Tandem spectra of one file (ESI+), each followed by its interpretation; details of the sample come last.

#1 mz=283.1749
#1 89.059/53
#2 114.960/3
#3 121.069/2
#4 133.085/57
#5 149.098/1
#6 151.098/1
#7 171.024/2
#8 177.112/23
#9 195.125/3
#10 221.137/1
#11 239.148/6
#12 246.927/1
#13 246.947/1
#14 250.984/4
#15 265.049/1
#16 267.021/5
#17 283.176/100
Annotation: Hexaethylene glycol, C12H26O7, [M+H]+, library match (level 2). SMILES OCCOCCOCCOCCOCCOCCO No standard was run, so an isomer is possible. Belongs to Organooxygen compounds. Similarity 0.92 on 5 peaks. Elutes at 3.7 min.
Peak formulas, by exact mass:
  283.176 precursor
  239.148 C10H23O6+
  177.112 C8H17O4+
  133.085 C6H13O3+
  89.059 C4H9O2+

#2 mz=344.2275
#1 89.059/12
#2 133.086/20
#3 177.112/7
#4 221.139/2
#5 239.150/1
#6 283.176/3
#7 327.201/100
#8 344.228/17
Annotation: C14H30O8, seen as [M+NH4]+; assigned to heptaethylene glycol, OCCOCCOCCOCCOCCOCCOCCO. Likely class: Organooxygen compounds. Elutes at 3.9 min.
Candidates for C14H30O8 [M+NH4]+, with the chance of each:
  heptaethylene glycol, OCCOCCOCCOCCOCCOCCOCCO: 97%
  other: 3%
Peak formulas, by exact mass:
  344.228 precursor
  327.201 C14H31O8+
  177.112 C8H17O4+
  133.086 C6H13O3+
  89.059 C4H9O2+

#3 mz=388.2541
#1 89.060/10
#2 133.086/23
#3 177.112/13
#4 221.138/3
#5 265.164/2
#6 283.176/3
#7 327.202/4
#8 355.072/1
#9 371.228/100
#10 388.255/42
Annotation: C16H34O9, seen as [M+NH4]+; assigned to Octaethylene glycol, OCCOCCOCCOCCOCCOCCOCCOCCO. Likely class: Organooxygen compounds. Elutes at 4.0 min.
Candidates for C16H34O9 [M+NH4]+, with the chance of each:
  Octaethylene glycol, OCCOCCOCCOCCOCCOCCOCCOCCO: 91%
  other: 9%
Peak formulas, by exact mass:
  388.255 precursor
  371.228 C16H35O9+
  177.112 C8H17O4+
  133.086 C6H13O3+
  89.060 C4H9O2+

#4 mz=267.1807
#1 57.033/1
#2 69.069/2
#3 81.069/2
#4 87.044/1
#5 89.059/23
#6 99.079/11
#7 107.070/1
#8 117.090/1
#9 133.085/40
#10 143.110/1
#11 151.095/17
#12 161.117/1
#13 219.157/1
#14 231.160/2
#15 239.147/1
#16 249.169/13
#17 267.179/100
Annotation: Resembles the [M+H]+ spectrum of 2,2'-(Oxydimethanediyl)bis(2-ethylpropane-1,3-diol) (CCC(CO)(CO)COCC(CC)(CO)CO, m/z 251.1853); the precursor differs by +O. Formula C12H26O6, [M+H]+. Treat the relationship as a lead only. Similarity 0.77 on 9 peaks. Elutes at 4.1 min.
Peak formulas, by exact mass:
  267.179 precursor
  249.169 C12H25O5+
  151.095 C6H15O4+
  133.085 C6H13O3+
  117.090 C6H13O2+
  99.079 C6H11O+
  81.069 C6H9+
  69.069 C5H9+
  57.033 C3H5O+

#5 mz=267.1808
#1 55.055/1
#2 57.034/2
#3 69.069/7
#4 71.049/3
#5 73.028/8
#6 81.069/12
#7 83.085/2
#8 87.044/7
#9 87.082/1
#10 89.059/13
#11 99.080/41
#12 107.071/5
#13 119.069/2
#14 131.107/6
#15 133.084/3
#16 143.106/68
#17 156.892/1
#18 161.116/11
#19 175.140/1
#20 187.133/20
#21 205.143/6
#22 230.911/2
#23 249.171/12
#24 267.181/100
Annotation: Ion C12H27O6+, likely [M+H]+ of C12H26O6; structure open. Likely class: Organooxygen compounds. Elutes at 4.2 min.
Candidates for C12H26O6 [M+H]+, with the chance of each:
  CCC(CO)(COCCO)COCCOCCO (in silico): 9%
  2-[2,2-bis(2-hydroxyethoxymethyl)butoxy]ethanol, CCC(COCCO)(COCCO)COCCO: 3%
  other: 88%
Peak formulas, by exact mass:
  267.181 precursor
  249.171 C12H25O5+
  205.143 C10H21O4+
  187.133 C10H19O3+
  143.106 C8H15O2+
  131.107 C7H15O2+
  107.071 C4H11O3+
  99.080 C6H11O+
  89.059 C4H9O2+
  87.044 C4H7O2+
  81.069 C6H9+
  73.028 C3H5O2+
  69.069 C5H9+

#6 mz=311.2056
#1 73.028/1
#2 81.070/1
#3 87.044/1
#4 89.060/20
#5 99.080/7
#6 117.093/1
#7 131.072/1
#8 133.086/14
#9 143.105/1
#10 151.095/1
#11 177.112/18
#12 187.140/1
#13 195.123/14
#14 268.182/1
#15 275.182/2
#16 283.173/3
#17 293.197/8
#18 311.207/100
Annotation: Ion C14H31O7+, likely [M+H]+ of C14H30O7; structure open. Elutes at 4.2 min.
Candidates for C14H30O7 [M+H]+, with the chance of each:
  CCC(CO)(CO)COCCOCCOCCOCCO: 49%
  other: 51%
Peak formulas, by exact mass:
  311.207 precursor
  293.197 C14H29O6+
  283.173 C12H27O7+
  195.123 C8H19O5+
  177.112 C8H17O4+
  151.095 C6H15O4+
  143.105 C8H15O2+
  133.086 C6H13O3+
  99.080 C6H11O+
  89.060 C4H9O2+
  87.044 C4H7O2+
  81.070 C6H9+

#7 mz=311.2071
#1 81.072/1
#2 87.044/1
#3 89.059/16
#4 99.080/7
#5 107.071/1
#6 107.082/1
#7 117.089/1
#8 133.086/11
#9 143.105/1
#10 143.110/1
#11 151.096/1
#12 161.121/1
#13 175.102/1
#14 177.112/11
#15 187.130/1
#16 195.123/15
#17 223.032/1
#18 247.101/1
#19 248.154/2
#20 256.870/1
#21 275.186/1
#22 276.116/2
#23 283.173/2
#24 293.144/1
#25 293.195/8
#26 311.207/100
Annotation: Ion C14H31O7+, likely [M+H]+ of C14H30O7; structure open. Elutes at 4.3 min.
Candidates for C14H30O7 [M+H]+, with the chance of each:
  CCC(CO)(CO)COCCOCCOCCOCCO: 49%
  other: 51%
Peak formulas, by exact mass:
  311.207 precursor
  293.195 C14H29O6+
  283.173 C12H27O7+
  275.186 C14H27O5+
  195.123 C8H19O5+
  177.112 C8H17O4+
  151.096 C6H15O4+
  133.086 C6H13O3+
  107.071 C4H11O3+
  99.080 C6H11O+
  89.059 C4H9O2+
  87.044 C4H7O2+

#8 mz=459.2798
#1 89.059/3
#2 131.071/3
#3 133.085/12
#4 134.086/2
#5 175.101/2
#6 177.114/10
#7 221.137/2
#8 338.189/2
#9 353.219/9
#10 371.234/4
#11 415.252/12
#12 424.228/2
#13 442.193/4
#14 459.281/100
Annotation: C20H42O11, seen as [M+H]+; assigned to decaethylene glycol, OCCOCCOCCOCCOCCOCCOCCOCCOCCOCCO. Likely class: Organooxygen compounds. Elutes at 4.3 min.
Candidates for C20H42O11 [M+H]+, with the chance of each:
  decaethylene glycol, OCCOCCOCCOCCOCCOCCOCCOCCOCCOCCO: 90%
  other: 10%
Peak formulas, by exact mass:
  459.281 precursor
  415.252 C18H39O10+
  353.219 C16H33O8+
  221.137 C10H21O5+
  133.085 C6H13O3+
  131.071 C6H11O3+
  89.059 C4H9O2+

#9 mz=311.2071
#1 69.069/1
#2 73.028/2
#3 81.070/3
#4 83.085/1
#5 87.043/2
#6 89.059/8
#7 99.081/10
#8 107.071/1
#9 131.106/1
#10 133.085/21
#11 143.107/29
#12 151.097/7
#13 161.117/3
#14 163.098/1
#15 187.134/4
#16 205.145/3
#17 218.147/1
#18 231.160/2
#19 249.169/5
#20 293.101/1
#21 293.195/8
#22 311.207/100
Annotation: Ion C14H31O7+, likely [M+H]+ of C14H30O7; structure open. Elutes at 4.4 min.
Peak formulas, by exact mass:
  311.207 precursor
  293.195 C14H29O6+
  249.169 C12H25O5+
  231.160 C12H23O4+
  161.117 C8H17O3+
  151.097 C6H15O4+
  143.107 C8H15O2+
  133.085 C6H13O3+
  99.081 C6H11O+
  89.059 C4H9O2+
  87.043 C4H7O2+
  81.070 C6H9+
  73.028 C3H5O2+

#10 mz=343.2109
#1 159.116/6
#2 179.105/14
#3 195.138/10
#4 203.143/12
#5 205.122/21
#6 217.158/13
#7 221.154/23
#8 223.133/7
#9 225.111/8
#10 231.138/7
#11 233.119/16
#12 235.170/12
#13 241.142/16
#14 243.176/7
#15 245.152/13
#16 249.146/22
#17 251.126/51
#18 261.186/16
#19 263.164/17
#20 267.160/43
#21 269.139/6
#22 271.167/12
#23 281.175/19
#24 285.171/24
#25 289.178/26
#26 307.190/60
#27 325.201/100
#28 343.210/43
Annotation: Best ion formula, uncertain: C18H31O6+. Elutes at 5.3 min.
Peak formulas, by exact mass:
  343.210 precursor
  325.201 C18H29O5+
  307.190 C18H27O4+
  289.178 C18H25O3+
  285.171 C15H25O5+
  281.175 C16H25O4+
  271.167 C18H23O2+
  269.139 C14H21O5+
  267.160 C15H23O4+
  263.164 C16H23O3+
  261.186 C17H25O2+
  245.152 C16H21O2+
  241.142 C13H21O4+
  235.170 C15H23O2+
  231.138 C15H19O2+
  225.111 C12H17O4+
  223.133 C13H19O3+
  221.154 C14H21O2+
  217.158 C15H21O+
  195.138 C12H19O2+
  179.105 C11H15O2+
  159.116 C12H15+

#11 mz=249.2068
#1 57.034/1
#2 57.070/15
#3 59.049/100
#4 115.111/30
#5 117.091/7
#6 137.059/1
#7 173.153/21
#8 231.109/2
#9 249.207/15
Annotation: Ion C13H29O4+, likely [M+H]+ of C13H28O4; structure open. Likely class: Organooxygen compounds. Elutes at 7.2 min.
Candidates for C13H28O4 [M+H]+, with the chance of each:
  Tri(propylene glycol) butyl ether, CCCCOCC(C)OCC(C)OCC(C)O: 11%
  2-[2-(2-butoxypropoxy)propoxy]propan-1-ol, CCCCOC(C)COC(C)COC(C)CO: 4%
  3-[3-(3-butoxypropoxy)propoxy]propan-1-ol, CCCCOCCCOCCCOCCCO: 3%
  other: 82%
Peak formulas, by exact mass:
  249.207 precursor
  173.153 C10H21O2+
  117.091 C6H13O2+
  115.111 C7H15O+
  59.049 C3H7O+
  57.070 C4H9+

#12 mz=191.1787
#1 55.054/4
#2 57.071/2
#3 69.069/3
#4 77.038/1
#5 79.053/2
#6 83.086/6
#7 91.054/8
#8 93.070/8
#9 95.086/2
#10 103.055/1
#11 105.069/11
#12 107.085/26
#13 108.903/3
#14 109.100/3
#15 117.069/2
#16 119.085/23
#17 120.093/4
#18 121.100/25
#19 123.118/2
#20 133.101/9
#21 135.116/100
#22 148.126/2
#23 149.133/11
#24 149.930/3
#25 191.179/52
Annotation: The ion is C14H23+. Elutes at 7.8 min.
Peak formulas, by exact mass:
  191.179 precursor
  149.133 C11H17+
  135.116 C10H15+
  133.101 C10H13+
  121.100 C9H13+
  119.085 C9H11+
  107.085 C8H11+
  105.069 C8H9+
  93.070 C7H9+
  91.054 C7H7+
  83.086 C6H11+
  55.054 C4H7+

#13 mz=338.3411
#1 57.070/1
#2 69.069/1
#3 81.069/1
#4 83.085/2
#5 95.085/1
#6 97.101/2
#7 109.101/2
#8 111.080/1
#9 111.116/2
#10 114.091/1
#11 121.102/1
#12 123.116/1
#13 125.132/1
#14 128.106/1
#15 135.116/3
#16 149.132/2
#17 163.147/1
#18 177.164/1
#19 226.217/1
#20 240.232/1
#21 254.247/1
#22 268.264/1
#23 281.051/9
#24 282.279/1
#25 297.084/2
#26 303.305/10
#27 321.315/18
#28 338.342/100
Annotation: The ion is C22H44NO+. Likely class: Fatty Acyls. Elutes at 8.1 min.
Peak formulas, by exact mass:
  338.342 precursor
  321.315 C22H41O+
  303.305 C22H39+
  282.279 C18H36NO+
  268.264 C17H34NO+
  254.247 C16H32NO+
  240.232 C15H30NO+
  226.217 C14H28NO+
  177.164 C13H21+
  163.147 C12H19+
  149.132 C11H17+
  135.116 C10H15+
  128.106 C7H14NO+
  125.132 C9H17+
  123.116 C9H15+
  121.102 C9H13+
  114.091 C6H12NO+
  111.116 C8H15+
  111.080 C7H11O+
  109.101 C8H13+
  97.101 C7H13+
  95.085 C7H11+
  83.085 C6H11+
  81.069 C6H9+
  69.069 C5H9+
  57.070 C4H9+

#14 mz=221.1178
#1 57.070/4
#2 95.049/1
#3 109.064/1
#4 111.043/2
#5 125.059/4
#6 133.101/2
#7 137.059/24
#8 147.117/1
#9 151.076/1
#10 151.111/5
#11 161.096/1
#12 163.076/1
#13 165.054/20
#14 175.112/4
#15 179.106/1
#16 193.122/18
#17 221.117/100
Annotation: The ion is C13H17O3+. Elutes at 8.5 min.
Peak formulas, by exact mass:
  221.117 precursor
  193.122 C12H17O2+
  175.112 C12H15O+
  165.054 C9H9O3+
  151.111 C10H15O+
  151.076 C9H11O2+
  137.059 C8H9O2+
  133.101 C10H13+
  125.059 C7H9O2+
  111.043 C6H7O2+
  57.070 C4H9+

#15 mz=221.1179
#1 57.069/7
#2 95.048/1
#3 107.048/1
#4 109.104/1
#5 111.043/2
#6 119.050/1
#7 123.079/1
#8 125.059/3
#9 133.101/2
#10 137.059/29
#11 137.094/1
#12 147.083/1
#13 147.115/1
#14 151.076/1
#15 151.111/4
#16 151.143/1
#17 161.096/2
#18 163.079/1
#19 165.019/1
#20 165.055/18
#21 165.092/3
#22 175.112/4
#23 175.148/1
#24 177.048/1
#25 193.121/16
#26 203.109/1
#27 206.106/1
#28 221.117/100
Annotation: The ion is C13H17O3+. Elutes at 8.5 min.
Peak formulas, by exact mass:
  221.117 precursor
  193.121 C12H17O2+
  175.112 C12H15O+
  165.092 C10H13O2+
  165.055 C9H9O3+
  161.096 C11H13O+
  151.111 C10H15O+
  151.076 C9H11O2+
  137.059 C8H9O2+
  133.101 C10H13+
  125.059 C7H9O2+
  111.043 C6H7O2+
  57.069 C4H9+

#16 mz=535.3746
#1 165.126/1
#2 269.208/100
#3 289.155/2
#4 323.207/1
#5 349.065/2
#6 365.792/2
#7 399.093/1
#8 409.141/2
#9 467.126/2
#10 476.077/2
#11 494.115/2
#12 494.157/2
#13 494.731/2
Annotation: No annotation. Elutes at 8.6 min.

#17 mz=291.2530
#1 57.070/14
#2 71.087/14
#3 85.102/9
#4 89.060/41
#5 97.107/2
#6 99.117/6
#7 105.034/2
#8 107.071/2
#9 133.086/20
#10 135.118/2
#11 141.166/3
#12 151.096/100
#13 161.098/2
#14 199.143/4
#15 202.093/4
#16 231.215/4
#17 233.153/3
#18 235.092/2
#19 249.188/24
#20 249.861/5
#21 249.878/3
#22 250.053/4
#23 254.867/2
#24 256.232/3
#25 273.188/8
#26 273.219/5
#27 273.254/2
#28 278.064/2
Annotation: Ion C16H35O4+, likely [M+H]+ of C16H34O4; structure open. Likely class: Organooxygen compounds. Elutes at 8.6 min.
Candidates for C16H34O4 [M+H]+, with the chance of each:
  2-[2-(2-decoxyethoxy)ethoxy]ethanol, CCCCCCCCCCOCCOCCOCCO: 38%
  2-[2-[2-(3-methylnonoxy)ethoxy]ethoxy]ethanol, CCCCCCC(C)CCOCCOCCOCCO: 9%
  2-[2-[2-(2-methylnonoxy)ethoxy]ethoxy]ethanol, CCCCCCCC(C)COCCOCCOCCO: 4%
  2-[2-[2-(7-methylnonoxy)ethoxy]ethoxy]ethanol, CCC(C)CCCCCCOCCOCCOCCO: 4%
  2-[2-[2-(4-methylnonoxy)ethoxy]ethoxy]ethanol, CCCCCC(C)CCCOCCOCCOCCO: 3%
  other: 42%
Peak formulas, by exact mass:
  151.096 C6H15O4+
  99.117 C7H15+
  85.102 C6H13+
  57.070 C4H9+

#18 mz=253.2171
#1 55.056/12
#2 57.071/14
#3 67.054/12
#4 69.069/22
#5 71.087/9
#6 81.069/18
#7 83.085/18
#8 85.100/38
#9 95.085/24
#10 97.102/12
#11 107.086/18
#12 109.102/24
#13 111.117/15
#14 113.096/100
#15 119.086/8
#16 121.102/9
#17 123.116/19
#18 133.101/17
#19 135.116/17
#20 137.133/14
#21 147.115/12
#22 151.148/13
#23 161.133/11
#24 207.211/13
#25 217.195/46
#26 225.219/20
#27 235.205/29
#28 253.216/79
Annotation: The ion is C16H29O2+. Elutes at 8.6 min.
Candidates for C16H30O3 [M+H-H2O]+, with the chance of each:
  10-keto palmitic acid, CCCCCCC(=O)CCCCCCCCC(=O)O: 20%
  other: 80%
Peak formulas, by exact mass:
  253.216 precursor
  235.205 C16H27O+
  217.195 C16H25+
  207.211 C15H27+
  151.148 C11H19+
  137.133 C10H17+
  135.116 C10H15+
  133.101 C10H13+
  123.116 C9H15+
  121.102 C9H13+
  119.086 C9H11+
  113.096 C7H13O+
  111.117 C8H15+
  109.102 C8H13+
  107.086 C8H11+
  97.102 C7H13+
  95.085 C7H11+
  85.100 C6H13+
  83.085 C6H11+
  81.069 C6H9+
  71.087 C5H11+
  67.054 C5H7+
  57.071 C4H9+

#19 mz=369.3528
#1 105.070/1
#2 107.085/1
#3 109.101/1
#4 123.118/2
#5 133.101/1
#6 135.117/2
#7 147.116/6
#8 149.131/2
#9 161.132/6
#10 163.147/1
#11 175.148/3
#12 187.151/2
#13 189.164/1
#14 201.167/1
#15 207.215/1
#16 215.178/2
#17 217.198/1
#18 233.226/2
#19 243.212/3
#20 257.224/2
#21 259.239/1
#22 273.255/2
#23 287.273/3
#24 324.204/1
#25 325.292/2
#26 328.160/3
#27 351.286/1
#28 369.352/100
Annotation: The ion is C27H45+. Likely class: Steroids and steroid derivatives. Elutes at 9.3 min.
Candidates, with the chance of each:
  5-beta-cholestan-3-beta,6-beta-diol, CC(C)CCCC(C)C1CCC2C3CC(O)C4CC(O)CCC4(C)C3CCC12C as [M+H-2H2O]+: 7%
  Cholesterol, CC(C)CCCC(C)C1CCC2C3CC=C4CC(O)CCC4(C)C3CCC12C as [M+H-H2O]+: 4%
  CCCCCCC(C)C1CCC2C3CC=C4CC(O)CCC4(C)C3CCC12C as [M+H-H2O]+: 4%
  other: 85%
Peak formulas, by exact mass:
  369.352 precursor
  287.273 C21H35+
  243.212 C18H27+
  233.226 C17H29+
  215.178 C16H23+
  189.164 C14H21+
  175.148 C13H19+
  163.147 C12H19+
  161.132 C12H17+
  149.131 C11H17+
  147.116 C11H15+
  135.117 C10H15+
  133.101 C10H13+
  109.101 C8H13+
  107.085 C8H11+
  105.070 C8H9+

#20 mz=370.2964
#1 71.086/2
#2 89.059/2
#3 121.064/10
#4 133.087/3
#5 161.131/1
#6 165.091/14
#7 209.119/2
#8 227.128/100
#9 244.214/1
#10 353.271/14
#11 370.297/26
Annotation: Ion C21H40NO4+, likely [M+NH4]+ of C21H36O4; structure open. Elutes at 9.3 min.
Candidates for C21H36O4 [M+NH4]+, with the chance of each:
  CCCCCCC(C)(C)c1ccc(OCCOCCOCCO)cc1: 43%
  2-[2-[2-(4-nonylphenoxy)ethoxy]ethoxy]ethanol, CCCCCCCCCc1ccc(OCCOCCOCCO)cc1: 3%
  other: 54%
Peak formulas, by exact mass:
  370.297 precursor
  353.271 C21H37O4+
  227.128 C12H19O4+
  165.091 C10H13O2+
  121.064 C8H9O+

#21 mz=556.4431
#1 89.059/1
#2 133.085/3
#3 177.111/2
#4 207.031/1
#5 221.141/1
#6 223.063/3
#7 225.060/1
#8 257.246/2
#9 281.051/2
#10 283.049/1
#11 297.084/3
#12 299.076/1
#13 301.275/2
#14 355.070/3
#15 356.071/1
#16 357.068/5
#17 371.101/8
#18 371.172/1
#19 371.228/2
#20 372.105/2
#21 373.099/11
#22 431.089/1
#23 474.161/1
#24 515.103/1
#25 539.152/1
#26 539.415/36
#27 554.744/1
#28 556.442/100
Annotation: Ion C28H62NO9+, likely [M+NH4]+ of C28H58O9; structure open. Likely class: Organooxygen compounds. Elutes at 9.6 min.
Candidates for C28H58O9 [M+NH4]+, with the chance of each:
  Octaethylene glycol monododecyl ether, CCCCCCCCCCCCOCCOCCOCCOCCOCCOCCOCCOCCO: 50%
  CCC(C)CCCCCCCCOCCOCCOCCOCCOCCOCCOCCOCCO (in silico): 3%
  other: 47%
Peak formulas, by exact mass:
  556.442 precursor
  539.415 C28H59O9+
  371.228 C16H35O9+
  301.275 C18H37O3+
  257.246 C16H33O2+
  177.111 C8H17O4+
  133.085 C6H13O3+

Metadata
Species: Escherichia coli
Mass spectrometer: TripleTOF 6600
This injection: strain: W3110; time: 24 h (stationary phase)
Study: Multi-omics of E coli W3110 microbeMASST submission
